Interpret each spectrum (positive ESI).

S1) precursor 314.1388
53.0395:2 89.0391:3[C7H5+] 91.0546:7[C7H7+ benzyl/tropylium] 93.0701:13[C7H9+] 103.0540:7[C8H7+] 117.0337:17[C8H5O+] 121.0651:62[C8H9O+] 134.0356:1 145.0284:52[C9H5O2+] 149.0596:6[C9H9O2+] 177.0545:100[C10H9O3+ feruloyl acylium] 186.0535:2 314.1356:44[C18H20NO4+ precursor]
Result: feruloyltyramine, C18H19NO4, [M+H]+, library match (level 2). SMILES COc1cc(C=CC(=O)NCCc2ccc(O)cc2)ccc1O Stereochemistry is not determined. (Phenols).

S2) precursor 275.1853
55.0551:39[C4H7+] 57.0344:13[C3H5O+] 67.0548:62[C5H7+] 69.0708:56[C5H9+] 71.0499:35[C4H7O+] 72.0817:10 79.0547:22[C6H7+] 81.0704:100[C6H9+] 83.0858:15[C6H11+] 85.0291:64[C4H5O2+] 87.0446:10[C4H7O2+] 91.0545:30[C7H7+] 93.0701:26[C7H9+] 95.0853:29[C7H11+] 97.0292:9[C5H5O2+] 99.0444:36[C5H7O2+] 101.0237:10[C4H5O3+] 105.0704:26[C8H9+] 107.0857:13[C8H11+] 109.1012:9[C8H13+] 115.0398:13[C5H7O3+] 119.0859:32[C9H11+] 121.1018:9[C9H13+] 123.1171:39[C9H15+] 127.0398:13[C6H7O3+] 133.1016:20[C10H13+] 139.1116:13[C9H15O+] 141.1283:15[C9H17O+] 161.1314:25 175.1485:24[C13H19+] 193.1584:10[C13H21O+ loss of CH6O4] 203.1436:17[C14H19O+ loss of H8O4] 215.0706:14 221.1520:37 239.1640:27[C14H23O3+ loss of 2 H2O] 243.0662:11
Result: Likely formula C14H26O5 ([M+H]+, ion C14H27O5+). Estimated probability 0.91.

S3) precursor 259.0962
55.0187:1 65.0391:2 67.0548:5[C5H7+] 68.9978:2 93.0335:3 95.0494:2 107.0491:1 111.0441:2 121.0651:4 139.0385:100[C7H7O3+] 259.0964:9[C15H15O4+ precursor]
Result: The ion is C15H15O4+. Estimated probability 1.00.

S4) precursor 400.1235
89.0391:5[C7H5+] 117.0336:18[C8H5O+] 134.0356:1 145.0283:50[C9H5O2+] 149.0595:7[C9H9O2+] 177.0544:100[C10H9O3+] 186.0556:2
Result: Likely formula C17H18O10 ([M+NH4]+, ion C17H22NO10+). Estimated probability 0.82.
Structure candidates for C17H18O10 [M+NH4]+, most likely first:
COC(=O)C(O)C1OC(=O)C(O)C1OC(=O)C=Cc1ccc(O)c(OC)c1 12%
COC(=O)C(CC(=O)O)C(OC(=O)C=Cc1ccc(O)c(OC)c1)C(=O)O (in silico) 4%
something else 84%

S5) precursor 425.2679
55.0551:3[C4H7+] 57.0705:3[C4H9+] 67.0548:6[C5H7+] 69.0702:2[C5H9+] 79.0548:3[C6H7+] 81.0704:4[C6H9+] 83.0499:2[C5H7O+] 85.0649:15[C5H9O+] 91.0546:4[C7H7+] 93.0701:4[C7H9+] 95.0855:3[C7H11+] 105.0704:7[C8H9+] 107.0858:3[C8H11+] 117.0696:4[C9H9+] 119.0860:4[C9H11+] 123.0810:2[C8H11O+] 129.0695:3[C10H9+] 131.0857:5[C10H11+] 133.1015:4[C10H13+] 143.0851:5[C11H11+] 145.1012:22[C11H13+] 155.0857:3[C12H11+] 157.1018:6[C12H13+] 159.1174:4[C12H15+] 169.1010:2[C13H13+] 183.1159:3 185.1321:2[C14H17+] 197.1320:2[C15H17+] 209.1328:2[C16H17+] 227.1416:5 261.1479:2[C16H21O3+] 365.2452:2 383.2567:2 389.2454:3 407.2552:20 425.2684:100[C27H37O4+ precursor]
Result: The ion is C27H37O4+. Estimated probability 0.96.

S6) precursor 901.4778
67.0548:8[C5H7+] 69.0703:30[C5H9+] 73.0289:6 79.0547:6[C6H7+] 81.0704:11[C6H9+] 85.0285:74[C4H5O2+] 91.0389:17 93.0700:9[C7H9+] 97.0283:31[C5H5O2+] 105.0704:10[C8H9+] 107.0857:9 109.0644:16[C7H9O+] 115.0749:15[C6H11O2+] 121.1016:12[C9H13+] 127.0384:19[C6H7O3+] 131.0857:10[C10H11+] 133.1014:14[C10H13+] 143.0850:9[C11H11+] 145.0497:21[C6H9O4+] 147.1161:20[C11H15+] 157.1017:29[C12H13+] 159.1173:15[C12H15+] 163.0591:12 167.1063:12[C10H15O2+] 171.1169:8[C13H15+] 197.1319:6[C15H17+] 253.1943:100[C19H25+] 271.2046:49 283.2399:7 379.3011:6 397.3076:28 415.3233:20 433.2558:7 577.3717:13 739.4286:17 901.4750:10[C45H73O18+ precursor]
Result: Level 3: related to the [M+H-H2O]+ ion of Protodeltonin, CC(CCC1(O)OC2CC3C4CC=C5CC(OC6OC(CO)C(OC7OC(CO)C(O)C(O)C7O)C(O)C6OC6OC(C)C(O)C(O)C6O)CCC5(C)C4CCC3(C)C2C1C)COC1OC(CO)C(O)C(O)C1O, with -C6H10O4 (-146.0579 Da). Ion formula C45H73O18+. The formula is firmer than the structure.

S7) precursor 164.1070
69.0342:1 77.0055:3 91.0545:4 94.0657:1 95.0161:4 100.0248:1 105.0704:5[C8H9+ loss of C2H5NO] 106.0652:1 107.0731:19[C7H9N+•] 118.0648:1 119.0490:9[C8H7O+ loss of C2H7N] 122.0962:100[C8H12N+ loss of C2H2O] 123.0809:3 136.0749:3 146.0994:3 147.0434:22 164.1070:72[C10H14NO+ precursor]
Result: Likely formula C10H13NO ([M+H]+, ion C10H14NO+). Class: Benzene and substituted derivatives. Estimated probability 0.95.
Structure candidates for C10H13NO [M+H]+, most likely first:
N-(2,4-Dimethylphenyl)acetamide, CC(=O)Nc1ccc(C)cc1C 6%
N-(2,6-Dimethylphenyl)acetamide, CC(=O)Nc1c(C)cccc1C 5%
something else 89%

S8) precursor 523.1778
169.0470:1[C6H10NaO4+] 185.0414:3[C6H10NaO5+] 201.0507:1 216.0760:10[C11H13NaO3+•] 217.0827:3 227.0533:1[C8H12NaO6+] 267.0833:1[C11H16NaO6+] 269.0614:1 329.0851:4[C12H18NaO9+] 379.1332:2 421.1483:1 461.1794:4[C22H30NaO9+ loss of CH2O3] 463.1577:4[C21H28NaO10+ loss of C2H4O2] 523.1820:100[C23H32NaO12+ precursor]
Result: Likely formula C23H32O12 ([M+Na]+, ion C23H32NaO12+). Class: Saccharolipids. Estimated probability 0.98.
Structure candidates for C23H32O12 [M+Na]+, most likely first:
CC=Cc1cc(OC)c(OC2OC(COC(=O)CC(C)(O)CC(=O)O)C(O)C(O)C2O)c(OC)c1 (in silico) 17%
something else 83%

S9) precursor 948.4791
67.0547:5[C5H7+] 69.0342:18[C4H5O+] 71.0498:7[C4H7O+] 73.0288:8[C3H5O2+] 75.0447:44[C3H7O2+] 81.0343:8[C5H5O+] 83.0498:20[C5H7O+] 85.0290:100[C4H5O2+] 87.0444:4 91.0394:4[C3H7O3+] 97.0290:26[C5H5O2+] 99.0442:5[C5H7O2+] 101.0601:5[C5H9O2+] 105.0702:5[C8H9+] 109.0285:10[C6H5O2+] 111.0439:15[C6H7O2+] 115.0758:4 127.0394:24[C6H7O3+] 129.0540:9[C6H9O3+] 133.1012:4[C10H13+] 145.0495:40[C6H9O4+] 147.0652:7[C6H11O4+] 157.1016:4[C12H13+] 163.0589:16 273.0947:7 309.1158:4 311.1983:5 325.1126:8[C12H21O10+] 329.2092:9 389.2448:4 407.2546:16 425.2674:65[C27H37O4+] 443.2791:81[C27H39O5+] 571.3266:28[C33H47O8+] 589.3301:40 733.3797:8
Result: The ion is C45H74NO20+. Class: Steroids and steroid derivatives. Estimated probability 0.96.

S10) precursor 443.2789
55.0551:5[C4H7+] 57.0708:5[C4H9+] 67.0548:7[C5H7+] 79.0548:3 81.0705:6[C6H9+] 83.0500:3 85.0649:21[C5H9O+] 91.0545:5[C7H7+] 93.0701:4[C7H9+] 95.0855:3 105.0703:7[C8H9+] 107.0857:4[C8H11+] 115.0760:4[C6H11O2+] 117.0696:4 119.0859:4 123.0808:3 129.0697:3 131.0858:5[C10H11+] 133.1014:5[C10H13+] 143.0852:5[C11H11+] 145.1011:23[C11H13+] 155.0854:3 157.1017:7[C12H13+] 159.1173:4 183.1156:3 185.1323:3 197.1318:3 209.1324:3 227.1414:3 293.1874:3 311.1993:5 329.2102:14[C21H29O3+] 389.2464:3 407.2554:25 425.2685:100[C27H37O4+ loss of H2O] 443.2803:8[C27H39O5+ precursor]
Result: The ion is C27H39O5+. Estimated probability 0.99.

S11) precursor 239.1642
55.0548:57[C4H7+] 57.0342:20[C3H5O+] 67.0549:73[C5H7+] 69.0703:100[C5H9+] 71.0500:16[C4H7O+] 79.0548:38[C6H7+] 81.0705:71[C6H9+] 83.0494:21[C5H7O+] 85.0285:32[C4H5O2+] 87.0446:18[C4H7O2+] 89.0600:27 91.0547:47[C7H7+] 93.0702:48[C7H9+] 95.0857:42[C7H11+] 97.0655:22[C6H9O+] 99.0445:29[C5H7O2+] 101.0238:20[C4H5O3+] 105.0706:41[C8H9+] 107.0857:24[C8H11+] 109.1013:20[C8H13+] 111.0441:23[C6H7O2+] 119.0861:51[C9H11+] 121.1007:30[C9H13+] 123.0437:19[C7H7O2+] 133.1017:29[C10H13+] 139.1117:32[C9H15O+] 147.0808:17 151.0752:16[C9H11O2+ loss of C5H12O] 161.1316:42 175.1483:36[C13H19+ loss of CH2O2 + H2O] 179.1418:15 185.1323:14[C14H17+ loss of 3 H2O] 193.1581:24[C13H21O+ loss of CH2O2] 203.1438:30[C14H19O+ loss of 2 H2O] 221.1525:73 239.1638:68[C14H23O3+ precursor]
Result: The ion is C14H23O3+. Estimated probability 1.00.

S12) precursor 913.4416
67.0547:10[C5H7+] 69.0342:19[C4H5O+] 71.0499:8[C4H7O+] 73.0289:9[C3H5O2+] 75.0448:44[C3H7O2+] 81.0337:7[C5H5O+] 83.0499:22[C5H7O+] 85.0291:79[C4H5O2+] 91.0545:5[C7H7+] 97.0291:24[C5H5O2+] 101.0602:5[C5H9O2+] 105.0702:8[C8H9+] 109.0286:8[C6H5O2+] 111.0440:14[C6H7O2+] 115.0758:6[C6H11O2+] 119.0858:5[C9H11+] 127.0396:21[C6H7O3+] 129.0542:11[C6H9O3+] 133.1013:6[C10H13+] 143.0849:6[C11H11+] 145.0496:30[C6H9O4+] 157.1015:6[C12H13+] 159.1172:5[C12H15+] 163.0592:10 227.1445:5 311.1979:7 329.2096:13 389.2455:5 407.2548:26 425.2677:100[C27H37O4+] 443.2793:42[C27H39O5+] 475.2648:6[C34H35O2+] 553.3195:6 571.3270:52[C33H47O8+] 589.3309:13 733.3823:16[C39H57O13+]
Result: The ion is C45H69O19+. Class: Steroids and steroid derivatives. Estimated probability 0.96.
